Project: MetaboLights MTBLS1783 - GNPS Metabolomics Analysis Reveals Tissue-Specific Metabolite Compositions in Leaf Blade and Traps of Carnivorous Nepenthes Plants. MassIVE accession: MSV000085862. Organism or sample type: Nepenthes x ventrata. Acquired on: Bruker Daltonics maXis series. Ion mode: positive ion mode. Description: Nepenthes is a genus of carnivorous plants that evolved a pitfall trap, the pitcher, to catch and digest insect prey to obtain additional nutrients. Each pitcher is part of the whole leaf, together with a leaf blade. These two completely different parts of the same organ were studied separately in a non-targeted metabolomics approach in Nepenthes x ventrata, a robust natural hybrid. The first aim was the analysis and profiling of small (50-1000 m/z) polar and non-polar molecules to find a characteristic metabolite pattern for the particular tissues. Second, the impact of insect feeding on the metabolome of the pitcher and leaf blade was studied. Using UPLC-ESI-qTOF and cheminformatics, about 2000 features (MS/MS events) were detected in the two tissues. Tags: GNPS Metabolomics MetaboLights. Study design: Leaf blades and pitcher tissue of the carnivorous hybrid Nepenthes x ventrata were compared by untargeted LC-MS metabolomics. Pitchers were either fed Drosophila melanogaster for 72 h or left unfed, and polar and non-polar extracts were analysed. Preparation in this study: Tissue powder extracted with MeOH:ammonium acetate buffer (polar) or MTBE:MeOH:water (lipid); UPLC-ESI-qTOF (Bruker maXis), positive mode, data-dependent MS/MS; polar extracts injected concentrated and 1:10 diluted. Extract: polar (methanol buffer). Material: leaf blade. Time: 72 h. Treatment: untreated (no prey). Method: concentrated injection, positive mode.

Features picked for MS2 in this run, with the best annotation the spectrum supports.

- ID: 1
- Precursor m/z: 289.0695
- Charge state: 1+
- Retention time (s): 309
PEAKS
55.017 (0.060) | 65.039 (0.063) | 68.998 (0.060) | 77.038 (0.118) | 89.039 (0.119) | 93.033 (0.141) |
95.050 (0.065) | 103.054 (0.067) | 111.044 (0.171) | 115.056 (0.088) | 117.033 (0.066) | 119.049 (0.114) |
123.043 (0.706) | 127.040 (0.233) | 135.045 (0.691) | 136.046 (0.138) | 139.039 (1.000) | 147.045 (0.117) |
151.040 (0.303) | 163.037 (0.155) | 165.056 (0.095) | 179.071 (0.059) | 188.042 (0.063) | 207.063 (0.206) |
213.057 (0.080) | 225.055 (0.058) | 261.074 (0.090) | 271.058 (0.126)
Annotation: C15H13O6+; most likely C15H12O6 as [M+H]+. No structure assigned. (p = 0.96).
Assigned peaks: 55.017 C3H3O+; 65.039 C5H5+; 77.038 C6H5+; 89.039 C7H5+; 93.033 C6H5O+; 95.050 C6H7O+; 103.054 C8H7+; 111.044 C6H7O2+; 117.033 C8H5O+; 119.049 C8H7O+; 123.043 C7H7O2+; 135.045 C8H7O2+; 139.039 C7H7O3+; 225.055 C14H9O3+; 261.074 C14H13O5+; 271.058 C15H11O5+
Structure candidates for C15H12O6 [M+H]+, most likely first: O=C1Cc2c(O)cc(O)cc2OC1c1ccc(O)c(O)c1 (0.13); 2-(3,4-dihydroxyphenyl)-4H-chromene-4,5,7-triol, Oc1cc(O)c2c(c1)OC(c1ccc(O)c(O)c1)=CC2O (0.06); 4-(5,7-dihydroxy-2H-chromen-3-yl)benzene-1,2,3-triol, Oc1cc(O)c2c(c1)OCC(c1ccc(O)c(O)c1O)=C2 (0.03); other (0.78)

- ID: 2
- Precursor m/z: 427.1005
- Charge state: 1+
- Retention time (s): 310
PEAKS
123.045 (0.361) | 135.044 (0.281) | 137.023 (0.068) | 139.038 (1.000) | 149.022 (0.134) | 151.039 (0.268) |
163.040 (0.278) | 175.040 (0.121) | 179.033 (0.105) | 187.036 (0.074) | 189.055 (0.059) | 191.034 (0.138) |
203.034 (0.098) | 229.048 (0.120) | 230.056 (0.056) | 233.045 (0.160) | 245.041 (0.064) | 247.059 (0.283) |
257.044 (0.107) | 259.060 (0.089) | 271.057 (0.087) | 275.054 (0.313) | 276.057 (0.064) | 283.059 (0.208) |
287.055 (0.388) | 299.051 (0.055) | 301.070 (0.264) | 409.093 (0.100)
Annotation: Ion formula C22H19O9+; adduct and structure open. (p = 1.00).
Assigned peaks: 123.045 C7H7O2+; 135.044 C8H7O2+; 137.023 C7H5O3+; 139.038 C7H7O3+; 149.022 C8H5O3+; 151.039 C8H7O3+; 179.033 C9H7O4+; 191.034 C10H7O4+; 203.034 C11H7O4+; 229.048 C13H9O4+; 233.045 C12H9O5+; 247.059 C13H11O5+; 257.044 C14H9O5+; 259.060 C14H11O5+; 275.054 C14H11O6+; 283.059 C16H11O5+; 287.055 C15H11O6+; 301.070 C16H13O6+; 409.093 C22H17O8+

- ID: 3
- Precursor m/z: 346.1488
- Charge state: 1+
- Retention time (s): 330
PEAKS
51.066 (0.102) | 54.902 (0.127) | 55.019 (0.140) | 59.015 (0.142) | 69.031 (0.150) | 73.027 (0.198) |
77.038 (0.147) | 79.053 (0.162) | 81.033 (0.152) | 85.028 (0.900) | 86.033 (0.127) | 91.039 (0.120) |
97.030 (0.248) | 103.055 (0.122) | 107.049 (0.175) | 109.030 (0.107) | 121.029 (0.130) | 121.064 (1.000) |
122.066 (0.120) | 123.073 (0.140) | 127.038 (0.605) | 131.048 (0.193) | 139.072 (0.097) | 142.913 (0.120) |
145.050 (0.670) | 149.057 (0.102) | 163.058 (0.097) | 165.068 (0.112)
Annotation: C15H24NO8+; most likely C15H20O8 as [M+NH4]+. No structure assigned. (p = 0.95).
Assigned peaks: 73.027 C3H5O2+; 77.038 C6H5+; 79.053 C6H7+; 81.033 C5H5O+; 85.028 C4H5O2+; 91.039 C3H7O3+; 107.049 C7H7O+; 121.064 C8H9O+; 127.038 C6H7O3+; 145.050 C6H9O4+
Structure candidates for C15H20O8 [M+NH4]+, most likely first: 3-phenyllactyl-glucose, O=C(OC1OC(CO)C(O)C(O)C1O)C(O)Cc1ccccc1 (0.14); O=C(O)C(Cc1ccccc1)OC1OC(CO)C(O)C(O)C1O (in silico) (0.06); O=C(O)C(COC1OC(CO)C(O)C(O)C1O)c1ccccc1 (0.03); other (0.77)

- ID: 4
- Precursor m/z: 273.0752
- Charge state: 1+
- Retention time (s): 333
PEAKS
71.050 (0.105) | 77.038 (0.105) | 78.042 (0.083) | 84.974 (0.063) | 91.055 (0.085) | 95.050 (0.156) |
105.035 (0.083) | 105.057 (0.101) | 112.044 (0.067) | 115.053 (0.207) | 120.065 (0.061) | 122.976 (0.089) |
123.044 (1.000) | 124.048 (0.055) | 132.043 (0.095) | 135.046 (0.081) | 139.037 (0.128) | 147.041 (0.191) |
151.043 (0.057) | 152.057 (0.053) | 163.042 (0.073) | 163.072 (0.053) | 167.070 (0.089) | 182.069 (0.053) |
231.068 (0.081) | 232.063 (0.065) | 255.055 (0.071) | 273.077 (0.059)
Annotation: Ion formula C15H13O5+; adduct and structure open. (p = 0.98).
Assigned peaks: 71.050 C4H7O+; 77.038 C6H5+; 95.050 C6H7O+; 123.044 C7H7O2+; 273.077 C15H13O5+ (precursor)
Structure candidates for C15H14O6 [M+H-H2O]+, most likely first: epicatechin, Oc1cc(O)c2c(c1)OC(c1ccc(O)c(O)c1)C(O)C2 (0.11); other (0.89)

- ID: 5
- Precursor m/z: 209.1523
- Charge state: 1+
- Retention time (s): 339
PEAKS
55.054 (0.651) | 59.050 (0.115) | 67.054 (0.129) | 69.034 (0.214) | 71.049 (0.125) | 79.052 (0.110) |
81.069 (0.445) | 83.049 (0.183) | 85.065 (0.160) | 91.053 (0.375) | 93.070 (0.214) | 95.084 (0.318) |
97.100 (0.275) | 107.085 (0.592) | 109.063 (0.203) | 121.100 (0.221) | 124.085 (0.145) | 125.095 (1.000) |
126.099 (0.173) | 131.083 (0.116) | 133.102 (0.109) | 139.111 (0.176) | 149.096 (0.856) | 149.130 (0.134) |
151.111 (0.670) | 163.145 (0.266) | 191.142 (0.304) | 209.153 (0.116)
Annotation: Ion formula C13H21O2+; adduct and structure open. (p = 1.00).
Assigned peaks: 55.054 C4H7+; 59.050 C3H7O+; 67.054 C5H7+; 71.049 C4H7O+; 81.069 C6H9+; 83.049 C5H7O+; 85.065 C5H9O+; 91.053 C7H7+; 93.070 C7H9+; 95.084 C7H11+; 97.100 C7H13+; 107.085 C8H11+; 125.095 C8H13O+; 133.102 C10H13+; 139.111 C9H15O+; 149.096 C10H13O+; 151.111 C10H15O+; 191.142 C13H19O+; 209.153 C13H21O2+ (precursor)
Structure candidates for C13H20O2 [M+H]+, most likely first: CC(=O)C=CC12OC1(C)CCCC2(C)C (0.19); Theaspirone, CC1=CC(=O)CC(C)(C)C12CCC(C)O2 (0.03); other (0.78)

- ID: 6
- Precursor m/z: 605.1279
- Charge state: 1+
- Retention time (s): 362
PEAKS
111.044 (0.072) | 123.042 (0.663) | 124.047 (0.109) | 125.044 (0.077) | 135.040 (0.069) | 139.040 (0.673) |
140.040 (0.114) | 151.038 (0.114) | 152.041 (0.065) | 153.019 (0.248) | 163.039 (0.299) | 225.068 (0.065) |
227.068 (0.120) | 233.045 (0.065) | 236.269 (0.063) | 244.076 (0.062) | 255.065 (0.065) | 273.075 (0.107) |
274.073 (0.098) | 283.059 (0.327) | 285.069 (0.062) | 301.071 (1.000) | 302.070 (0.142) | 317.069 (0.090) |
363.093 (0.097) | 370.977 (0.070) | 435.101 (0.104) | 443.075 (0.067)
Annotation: C31H25O13+; most likely C31H24O13 as [M+H]+. No structure assigned. (p = 0.92).
Assigned peaks: 111.044 C6H7O2+; 139.040 C7H7O3+; 151.038 C8H7O3+; 153.019 C7H5O4+; 163.039 C9H7O3+; 233.045 C12H9O5+; 255.065 C15H11O4+; 273.075 C15H13O5+; 283.059 C16H11O5+; 301.071 C16H13O6+; 443.075 C25H15O8+

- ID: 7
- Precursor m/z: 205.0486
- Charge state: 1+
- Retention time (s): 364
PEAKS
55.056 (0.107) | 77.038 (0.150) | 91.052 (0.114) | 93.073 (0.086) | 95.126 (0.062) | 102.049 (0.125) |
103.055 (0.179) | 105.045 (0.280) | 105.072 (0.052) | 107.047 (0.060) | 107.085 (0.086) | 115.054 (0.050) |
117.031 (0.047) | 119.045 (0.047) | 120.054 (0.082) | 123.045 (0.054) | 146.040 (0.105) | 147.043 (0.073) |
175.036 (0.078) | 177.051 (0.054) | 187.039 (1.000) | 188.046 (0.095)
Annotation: C11H9O4+; most likely C11H8O4 as [M+H]+. No structure assigned. (p = 0.95).
Assigned peaks: 77.038 C6H5+; 103.055 C8H7+; 115.054 C9H7+; 123.045 C7H7O2+; 147.043 C9H7O2+; 187.039 C11H7O3+

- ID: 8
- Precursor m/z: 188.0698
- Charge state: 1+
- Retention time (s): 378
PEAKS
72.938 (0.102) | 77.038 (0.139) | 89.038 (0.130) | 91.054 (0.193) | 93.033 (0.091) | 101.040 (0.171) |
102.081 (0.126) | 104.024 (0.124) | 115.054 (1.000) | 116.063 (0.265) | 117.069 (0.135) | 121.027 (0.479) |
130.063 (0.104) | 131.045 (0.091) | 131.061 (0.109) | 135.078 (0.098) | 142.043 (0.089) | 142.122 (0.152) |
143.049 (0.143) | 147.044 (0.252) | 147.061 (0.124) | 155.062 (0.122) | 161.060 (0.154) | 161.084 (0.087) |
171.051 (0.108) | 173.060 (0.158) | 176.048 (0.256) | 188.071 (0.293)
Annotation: Ion formula C11H10NO2+; adduct and structure open. (p = 0.91).
Assigned peaks: 77.038 C6H5+; 89.038 C7H5+; 91.054 C7H7+; 93.033 C6H5O+; 115.054 C9H7+; 117.069 C9H9+; 121.027 C7H5O2+; 143.049 C10H7O+; 147.044 C9H7O2+; 161.060 C10H9O2+; 188.071 C11H10NO2+ (precursor)

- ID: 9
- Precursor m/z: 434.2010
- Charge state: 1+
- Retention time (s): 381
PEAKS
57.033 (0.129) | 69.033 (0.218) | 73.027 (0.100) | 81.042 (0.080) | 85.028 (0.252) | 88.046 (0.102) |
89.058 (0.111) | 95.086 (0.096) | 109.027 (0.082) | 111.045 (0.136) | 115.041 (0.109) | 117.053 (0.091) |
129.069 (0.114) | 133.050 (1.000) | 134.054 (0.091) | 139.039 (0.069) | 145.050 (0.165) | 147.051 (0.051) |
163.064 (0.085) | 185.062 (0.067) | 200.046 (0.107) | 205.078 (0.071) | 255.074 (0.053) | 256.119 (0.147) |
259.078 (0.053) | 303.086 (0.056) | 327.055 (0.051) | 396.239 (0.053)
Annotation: C19H32NO10+; most likely C19H28O10 as [M+NH4]+. No structure assigned. (p = 0.93).
Assigned peaks: 57.033 C3H5O+; 69.033 C4H5O+; 73.027 C3H5O2+; 85.028 C4H5O2+; 95.086 C7H11+; 111.045 C6H7O2+; 129.069 C10H9+; 133.050 C5H9O4+; 139.039 C7H7O3+; 200.046 C12H8O3+•; 303.086 C16H15O6+

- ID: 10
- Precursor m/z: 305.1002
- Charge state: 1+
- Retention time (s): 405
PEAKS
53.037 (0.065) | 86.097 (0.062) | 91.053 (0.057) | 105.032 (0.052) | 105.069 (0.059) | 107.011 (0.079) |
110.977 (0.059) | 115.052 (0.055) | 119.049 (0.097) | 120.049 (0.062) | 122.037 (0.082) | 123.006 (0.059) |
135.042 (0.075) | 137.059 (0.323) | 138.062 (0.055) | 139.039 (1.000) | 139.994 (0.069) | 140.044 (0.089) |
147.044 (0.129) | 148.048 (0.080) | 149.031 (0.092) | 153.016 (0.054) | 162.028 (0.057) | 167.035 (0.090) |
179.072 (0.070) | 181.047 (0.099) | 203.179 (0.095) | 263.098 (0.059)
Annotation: C16H17O6+; most likely C16H16O6 as [M+H]+. No structure assigned. (p = 0.91).
Assigned peaks: 105.069 C8H9+; 119.049 C8H7O+; 137.059 C8H9O2+; 139.039 C7H7O3+; 147.044 C9H7O2+
Structure candidates for C16H16O6 [M+H]+, most likely first: Meciadanol, COC1Cc2c(O)cc(O)cc2OC1c1ccc(O)c(O)c1 (0.24); Symplocosidin, COc1cc(C2Oc3cc(O)cc(O)c3CC2O)ccc1O (0.17); 3-Methyl-epicatechin, CC1(O)Cc2c(O)cc(O)cc2OC1c1ccc(O)c(O)c1 (0.09); 4'-O-Methylcatechin, COc1ccc(C2Oc3cc(O)cc(O)c3CC2O)cc1O (0.08); Cc1c(O)cc(C2Oc3cc(O)cc(O)c3CC2O)cc1O (0.07); other (0.35)

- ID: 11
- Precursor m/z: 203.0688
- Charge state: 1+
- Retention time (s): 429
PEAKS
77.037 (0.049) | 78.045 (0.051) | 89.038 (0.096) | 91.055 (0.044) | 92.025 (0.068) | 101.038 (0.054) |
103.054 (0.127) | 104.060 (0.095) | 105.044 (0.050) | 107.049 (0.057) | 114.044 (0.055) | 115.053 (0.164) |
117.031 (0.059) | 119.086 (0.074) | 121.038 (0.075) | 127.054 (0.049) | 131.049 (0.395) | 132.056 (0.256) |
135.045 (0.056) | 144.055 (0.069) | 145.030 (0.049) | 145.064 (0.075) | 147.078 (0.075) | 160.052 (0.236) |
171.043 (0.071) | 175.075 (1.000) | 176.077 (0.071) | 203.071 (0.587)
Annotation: Level 3: related to the [M+H-H2O]+ ion of 3,4-Dimethoxycinnamic acid, COc1ccc(C=CC(=O)O)cc1OC, with +C (+12.0000 Da). Ion formula C12H11O3+. The formula is firmer than the structure.
Assigned peaks: 89.038 C7H5+; 91.055 C7H7+; 101.038 C8H5+; 103.054 C8H7+; 107.049 C7H7O+; 115.053 C9H7+; 127.054 C10H7+; 131.049 C9H7O+; 132.056 C9H8O+•; 145.064 C10H9O+; 160.052 C10H8O2+•; 175.075 C11H11O2+; 203.071 C12H11O3+ (precursor)

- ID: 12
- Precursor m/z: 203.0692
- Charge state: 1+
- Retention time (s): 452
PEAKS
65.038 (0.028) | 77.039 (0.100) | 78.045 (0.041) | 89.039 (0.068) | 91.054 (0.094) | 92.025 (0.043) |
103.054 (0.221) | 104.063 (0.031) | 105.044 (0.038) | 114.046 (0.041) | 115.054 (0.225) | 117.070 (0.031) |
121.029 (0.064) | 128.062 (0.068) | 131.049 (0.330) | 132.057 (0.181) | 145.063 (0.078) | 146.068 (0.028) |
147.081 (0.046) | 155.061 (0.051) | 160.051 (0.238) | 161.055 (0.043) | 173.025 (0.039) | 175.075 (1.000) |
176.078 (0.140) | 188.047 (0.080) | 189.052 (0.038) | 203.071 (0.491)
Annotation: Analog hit: 3,4-Dimethoxycinnamic acid | COc1ccc(C=CC(=O)O)cc1OC | [M+H-H2O]+ | delta +12.0000 | +C. Ion formula C12H11O3+. The scaffold is a hypothesis.
Assigned peaks: 89.039 C7H5+; 91.054 C7H7+; 103.054 C8H7+; 115.054 C9H7+; 117.070 C9H9+; 131.049 C9H7O+; 132.057 C9H8O+•; 160.051 C10H8O2+•; 175.075 C11H11O2+; 203.071 C12H11O3+ (precursor)

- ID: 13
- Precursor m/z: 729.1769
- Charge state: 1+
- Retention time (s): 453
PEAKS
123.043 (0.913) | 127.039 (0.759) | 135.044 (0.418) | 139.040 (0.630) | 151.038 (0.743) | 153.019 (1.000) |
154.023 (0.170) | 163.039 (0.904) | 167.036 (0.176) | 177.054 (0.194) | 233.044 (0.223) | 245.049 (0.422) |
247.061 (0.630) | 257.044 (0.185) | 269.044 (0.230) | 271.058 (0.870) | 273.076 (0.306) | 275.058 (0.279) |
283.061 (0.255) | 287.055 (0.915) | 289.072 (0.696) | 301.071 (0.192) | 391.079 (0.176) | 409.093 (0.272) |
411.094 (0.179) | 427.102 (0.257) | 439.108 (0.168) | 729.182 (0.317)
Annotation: C38H33O15+; most likely C38H32O15 as [M+H]+. No structure assigned. (p = 0.96).
Assigned peaks: 123.043 C7H7O2+; 127.039 C6H7O3+; 135.044 C8H7O2+; 151.038 C8H7O3+; 153.019 C7H5O4+; 163.039 C9H7O3+; 177.054 C10H9O3+; 233.044 C12H9O5+; 245.049 C6H13O10+; 257.044 C14H9O5+; 269.044 C15H9O5+; 271.058 C15H11O5+; 273.076 C15H13O5+; 287.055 C15H11O6+; 301.071 C16H13O6+; 391.079 C22H15O7+; 409.093 C22H17O8+; 427.102 C22H19O9+; 729.182 C38H33O15+ (precursor)

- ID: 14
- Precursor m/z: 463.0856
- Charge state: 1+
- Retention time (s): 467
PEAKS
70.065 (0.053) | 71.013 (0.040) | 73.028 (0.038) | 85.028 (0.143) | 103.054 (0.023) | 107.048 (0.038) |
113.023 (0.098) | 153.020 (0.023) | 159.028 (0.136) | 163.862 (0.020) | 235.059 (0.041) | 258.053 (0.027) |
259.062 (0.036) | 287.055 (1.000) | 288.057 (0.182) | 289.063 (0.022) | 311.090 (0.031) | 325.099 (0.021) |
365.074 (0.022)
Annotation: C21H18O12, [M+H]+: Kaempferol 3-glucuronide or an isomer (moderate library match). O=C(O)C1OC(Oc2c(-c3ccc(O)cc3)oc3cc(O)cc(O)c3c2=O)C(O)C(O)C1O.
Assigned peaks: 85.028 C4H5O2+; 113.023 C5H5O3+; 159.028 C6H7O5+; 287.055 C15H11O6+

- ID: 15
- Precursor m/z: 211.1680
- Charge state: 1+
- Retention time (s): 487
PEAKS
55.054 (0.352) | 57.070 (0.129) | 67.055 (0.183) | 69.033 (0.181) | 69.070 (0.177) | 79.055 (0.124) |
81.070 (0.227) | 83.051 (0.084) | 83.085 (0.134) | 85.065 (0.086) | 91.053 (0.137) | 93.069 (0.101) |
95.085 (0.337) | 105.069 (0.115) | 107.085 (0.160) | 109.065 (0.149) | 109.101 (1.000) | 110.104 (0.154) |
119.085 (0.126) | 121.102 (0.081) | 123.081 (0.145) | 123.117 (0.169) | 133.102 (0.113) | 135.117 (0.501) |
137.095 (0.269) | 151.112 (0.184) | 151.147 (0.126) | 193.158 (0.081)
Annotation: Ion formula C13H23O2+; adduct and structure open. (p = 1.00).
Assigned peaks: 55.054 C4H7+; 57.070 C4H9+; 67.055 C5H7+; 69.033 C4H5O+; 69.070 C5H9+; 79.055 C6H7+; 81.070 C6H9+; 83.085 C6H11+; 85.065 C5H9O+; 91.053 C7H7+; 93.069 C7H9+; 95.085 C7H11+; 105.069 C8H9+; 107.085 C8H11+; 109.065 C7H9O+; 109.101 C8H13+; 121.102 C9H13+; 123.081 C8H11O+; 123.117 C9H15+; 133.102 C10H13+; 135.117 C10H15+; 137.095 C9H13O+; 151.112 C10H15O+; 151.147 C11H19+; 193.158 C13H21O+

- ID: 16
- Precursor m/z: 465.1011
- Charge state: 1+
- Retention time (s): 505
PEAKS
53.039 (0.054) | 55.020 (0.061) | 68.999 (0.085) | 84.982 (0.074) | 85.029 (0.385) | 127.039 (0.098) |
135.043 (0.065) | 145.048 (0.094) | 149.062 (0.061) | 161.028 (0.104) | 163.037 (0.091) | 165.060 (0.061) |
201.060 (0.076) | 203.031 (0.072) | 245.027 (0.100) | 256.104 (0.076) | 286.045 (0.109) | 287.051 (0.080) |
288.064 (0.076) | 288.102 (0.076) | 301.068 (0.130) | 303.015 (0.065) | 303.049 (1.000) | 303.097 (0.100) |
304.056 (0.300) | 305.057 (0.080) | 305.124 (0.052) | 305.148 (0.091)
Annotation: Ion formula C21H21O12+; adduct and structure open. (p = 1.00).
Assigned peaks: 53.039 C4H5+; 85.029 C4H5O2+; 127.039 C6H7O3+; 201.060 C5H13O8+; 303.049 C15H11O7+

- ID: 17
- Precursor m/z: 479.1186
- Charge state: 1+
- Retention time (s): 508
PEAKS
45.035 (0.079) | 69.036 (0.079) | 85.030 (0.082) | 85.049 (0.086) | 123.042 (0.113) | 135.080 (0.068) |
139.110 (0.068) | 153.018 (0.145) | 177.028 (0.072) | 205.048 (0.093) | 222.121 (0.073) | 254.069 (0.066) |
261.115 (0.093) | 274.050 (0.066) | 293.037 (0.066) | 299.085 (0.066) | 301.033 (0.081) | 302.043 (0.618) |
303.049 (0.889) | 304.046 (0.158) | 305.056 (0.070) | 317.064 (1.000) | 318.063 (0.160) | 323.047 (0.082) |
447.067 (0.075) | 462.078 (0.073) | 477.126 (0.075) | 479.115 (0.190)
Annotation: Ion formula C22H23O12+; adduct and structure open. (p = 0.97).
Assigned peaks: 135.080 C9H11O+; 153.018 C7H5O4+; 301.033 C15H9O7+; 302.043 C15H10O7+•; 303.049 C15H11O7+; 317.064 C16H13O7+; 479.115 C22H23O12+ (precursor)

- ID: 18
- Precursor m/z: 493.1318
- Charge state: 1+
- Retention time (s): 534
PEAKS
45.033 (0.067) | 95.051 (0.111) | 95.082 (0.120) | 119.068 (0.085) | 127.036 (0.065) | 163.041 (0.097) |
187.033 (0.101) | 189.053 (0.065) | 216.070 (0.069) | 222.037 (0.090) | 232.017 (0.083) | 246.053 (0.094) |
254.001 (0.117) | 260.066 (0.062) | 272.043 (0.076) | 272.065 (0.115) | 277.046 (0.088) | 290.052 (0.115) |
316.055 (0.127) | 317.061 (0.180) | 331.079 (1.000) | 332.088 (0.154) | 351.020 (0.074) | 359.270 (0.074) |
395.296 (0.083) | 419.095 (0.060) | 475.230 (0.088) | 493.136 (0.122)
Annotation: Ion formula C23H25O12+; adduct and structure open. (p = 1.00).
Assigned peaks: 45.033 C2H5O+; 331.079 C17H15O7+; 332.088 C17H16O7+•; 419.095 C20H19O10+; 493.136 C23H25O12+ (precursor)

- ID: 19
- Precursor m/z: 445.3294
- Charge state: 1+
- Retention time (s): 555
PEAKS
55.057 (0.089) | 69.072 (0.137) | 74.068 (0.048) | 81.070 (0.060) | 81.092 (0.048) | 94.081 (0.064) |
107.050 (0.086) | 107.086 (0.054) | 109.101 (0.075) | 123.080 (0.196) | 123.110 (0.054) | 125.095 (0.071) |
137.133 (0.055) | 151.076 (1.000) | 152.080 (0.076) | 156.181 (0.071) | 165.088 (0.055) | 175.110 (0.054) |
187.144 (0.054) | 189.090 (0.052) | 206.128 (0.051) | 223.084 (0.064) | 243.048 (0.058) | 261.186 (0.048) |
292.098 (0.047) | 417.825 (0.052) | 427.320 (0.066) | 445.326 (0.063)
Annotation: Ion formula C28H45O4+; adduct and structure open. (p = 0.97).
Assigned peaks: 81.070 C6H9+; 107.050 C7H7O+; 107.086 C8H11+; 109.101 C8H13+; 123.080 C8H11O+; 125.095 C8H13O+; 151.076 C9H11O2+; 175.110 C12H15O+; 189.090 C12H13O2+; 427.320 C28H43O3+; 445.326 C28H45O4+ (precursor)

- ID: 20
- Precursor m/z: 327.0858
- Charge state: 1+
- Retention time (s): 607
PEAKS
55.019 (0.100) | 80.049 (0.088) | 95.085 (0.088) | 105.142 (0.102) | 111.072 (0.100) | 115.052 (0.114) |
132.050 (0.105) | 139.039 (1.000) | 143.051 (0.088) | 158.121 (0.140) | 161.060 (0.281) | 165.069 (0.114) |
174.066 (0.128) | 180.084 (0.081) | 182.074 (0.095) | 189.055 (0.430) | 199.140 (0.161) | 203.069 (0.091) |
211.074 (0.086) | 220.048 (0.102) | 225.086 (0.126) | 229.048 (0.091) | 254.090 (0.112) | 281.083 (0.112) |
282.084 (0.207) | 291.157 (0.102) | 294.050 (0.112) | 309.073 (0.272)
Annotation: Ion formula C18H15O6+; adduct and structure open. (p = 0.96).
Assigned peaks: 55.019 C3H3O+; 139.039 C7H7O3+; 161.060 C10H9O2+; 165.069 C13H9+; 189.055 C11H9O3+; 229.048 C13H9O4+; 294.050 C17H10O5+•; 309.073 C18H13O5+

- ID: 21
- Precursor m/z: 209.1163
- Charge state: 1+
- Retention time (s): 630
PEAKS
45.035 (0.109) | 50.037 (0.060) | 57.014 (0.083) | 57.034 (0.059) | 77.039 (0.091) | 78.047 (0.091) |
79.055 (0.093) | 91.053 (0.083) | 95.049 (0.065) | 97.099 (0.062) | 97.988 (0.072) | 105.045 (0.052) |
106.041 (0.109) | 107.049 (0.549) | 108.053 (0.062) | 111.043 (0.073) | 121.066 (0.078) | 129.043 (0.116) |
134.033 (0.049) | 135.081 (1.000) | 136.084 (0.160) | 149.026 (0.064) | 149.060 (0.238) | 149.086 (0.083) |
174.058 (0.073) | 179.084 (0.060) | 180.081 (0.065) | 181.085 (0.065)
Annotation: Ion formula C12H17O3+; adduct and structure open. May be an in-source fragment. (p = 1.00).
Assigned peaks: 57.034 C3H5O+; 77.039 C6H5+; 79.055 C6H7+; 91.053 C7H7+; 95.049 C6H7O+; 106.041 C7H6O+•; 107.049 C7H7O+; 135.081 C9H11O+; 149.060 C9H9O2+; 181.085 C10H13O3+

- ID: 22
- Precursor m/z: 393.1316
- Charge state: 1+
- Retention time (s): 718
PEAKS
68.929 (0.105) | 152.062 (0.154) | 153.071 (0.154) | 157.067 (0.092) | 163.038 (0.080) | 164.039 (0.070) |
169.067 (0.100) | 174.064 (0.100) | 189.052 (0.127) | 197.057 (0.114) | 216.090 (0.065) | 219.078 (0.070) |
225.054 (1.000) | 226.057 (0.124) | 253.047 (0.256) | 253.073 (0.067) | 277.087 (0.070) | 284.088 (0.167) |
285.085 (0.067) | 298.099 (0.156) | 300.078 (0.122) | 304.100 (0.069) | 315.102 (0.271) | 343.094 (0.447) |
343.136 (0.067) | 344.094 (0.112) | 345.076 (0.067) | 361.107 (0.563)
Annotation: Ion formula C23H21O6+; adduct and structure open. (p = 0.92).
Assigned peaks: 152.062 C12H8+•; 163.038 C9H7O3+; 225.054 C14H9O3+; 298.099 C21H14O2+•; 300.078 C20H12O3+•; 315.102 C21H15O3+; 345.076 C21H13O5+; 361.107 C22H17O5+
